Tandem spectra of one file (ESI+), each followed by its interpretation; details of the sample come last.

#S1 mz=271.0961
strong (>30%): 165.070 [C13H9+] 183.080 [C13H11O+ (C3H4O3 lost)] 193.064 [C14H9O+ (C2H6O3 lost)] 211.075 [C14H11O2+ (C2H4O2 lost)] 271.095 [C16H15O4+ precursor]
medium (5-30%): 91.054 [C7H7+] 119.049 [C8H7O+] 137.060 [C8H9O2+] 153.070 [C12H9+] 155.086 [C12H11+] 212.080 221.059 [C15H9O2+ (CH6O2 lost)] 239.071 [C15H11O3+ (CH4O lost)] 243.102 [C15H15O3+ (CO lost)]
-> The ion is C16H15O4+. Likely class: Stilbenes. Retention time: 496 s.

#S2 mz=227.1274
strong (>30%): 137.059 [C8H9O2+ (C4H10O2 lost)]
medium (5-30%): 105.070 [C8H9+] 133.065 [C9H9O+ (C3H10O3 lost)] 138.063 145.929 150.067 [C9H10O2+•] 163.075 [C10H11O2+ (C2H8O2 lost)] 163.940 165.091 [C10H13O2+ (C2H6O2 lost)] 181.086 [C10H13O3+ (C2H6O lost)]
weak (<5%): 107.049 [C7H7O+] 135.044 162.067 209.117 [C12H17O3+ (H2O lost)]
-> C12H19O4+; most likely C12H18O4 as [M+H]+. No structure assigned. Retention time: 497 s.

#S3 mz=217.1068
strong (>30%): 111.044 [C6H7O2+] 155.070 [C8H11O3+ (C2H6O2 lost)] 173.081 [C8H13O4+ (C2H4O lost)] 217.106 [C10H17O5+ precursor]
medium (5-30%): 69.070 [C5H9+] 83.049 [C5H7O+] 89.059 [C4H9O2+] 101.060 [C5H9O2+] 111.117 [C8H15+] 156.073 187.076 189.091 199.095 [C10H15O4+ (H2O lost)]
weak (<5%): 174.084
-> The ion is C10H17O5+. Retention time: 498 s.

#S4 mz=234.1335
strong (>30%): 155.070 [C8H11O3+ (C2H9NO2 lost)] 173.081 [C8H13O4+ (C2H7NO lost)] 217.107 [C10H17O5+ (NH3 lost)]
medium (5-30%): 100.112 101.060 [C5H9O2+] 111.044 [C6H7O2+] 153.054 [C8H9O3+ (C2H11NO2 lost)] 163.005 181.033 187.075 189.020 190.038 199.096 [C10H15O4+ (H2O + NH3 lost)] 218.111
-> The ion is C10H20NO5+. Retention time: 501 s.

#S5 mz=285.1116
strong (>30%): 107.049 [C7H7O+] 123.044 [C7H7O2+] 133.065 [C9H9O+] 145.065 [C10H9O+] 157.065 [C11H9O+] 161.059 [C10H9O2+]
medium (5-30%): 121.028 [C7H5O2+] 135.044 [C8H7O2+] 147.080 [C10H11O+] 161.096 [C11H13O+] 221.096 [C16H13O+ (CH2O2 + H2O lost)] 249.091 [C17H13O2+ (2 H2O lost)] 253.085 [C16H13O3+ (CH4O lost)] 267.101 [C17H15O3+ (H2O lost)]
-> The ion is C17H17O4+. Retention time: 505 s.

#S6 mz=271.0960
strong (>30%): 165.070 [C13H9+] 183.080 [C13H11O+ (C3H4O3 lost)] 193.064 [C14H9O+ (C2H6O3 lost)] 211.075 [C14H11O2+ (C2H4O2 lost)] 271.096 [C16H15O4+ precursor]
medium (5-30%): 91.054 [C7H7+] 119.049 [C8H7O+] 153.070 [C12H9+] 155.085 [C12H11+] 212.082 221.059 [C15H9O2+ (CH6O2 lost)] 225.091 [C15H13O2+ (CH2O2 lost)] 239.070 [C15H11O3+ (CH4O lost)] 243.101 [C15H15O3+ (CO lost)]
-> The ion is C16H15O4+. Retention time: 507 s.

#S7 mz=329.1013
strong (>30%): 75.026 98.984 137.060 [C8H9O2+] 161.059 [C10H9O2+] 162.067 [C10H10O2+•] 297.075 [C17H13O5+ (CH4O lost)]
medium (5-30%): 91.054 [C7H7+] 133.065 [C9H9O+] 147.044 [C9H7O2+] 149.023 [C8H5O3+] 163.039 [C9H7O3+] 283.097 [C17H15O4+ (CH2O2 lost)] 311.088 329.102 [C18H17O6+ precursor]
-> The ion is C18H17O6+. Retention time: 507 s.

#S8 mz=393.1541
strong (>30%): 137.060 [C8H9O2+] 151.039 [C8H7O3+]
medium (5-30%): 125.060 [C7H9O2+] 149.023 [C8H5O3+] 149.060 [C9H9O2+] 151.075 [C9H11O2+] 153.054 [C8H9O3+] 163.075 [C10H11O2+] 165.054 [C9H9O3+] 179.070 [C10H11O3+] 195.064 [C10H11O4+] 197.080 [C10H13O4+] 206.094 [C12H14O3+•] 225.076 [C11H13O5+]
-> C20H25O8+; most likely C20H24O8 as [M+H]+. No structure assigned. Retention time: 507 s.

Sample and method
Listed for the study as a whole: Aspergillaceae sp., Meruliaceae sp.
Acquired on: Q Exactive Plus
Extract: 50/50 methanol/water
Material: unwetted wood shavings
Data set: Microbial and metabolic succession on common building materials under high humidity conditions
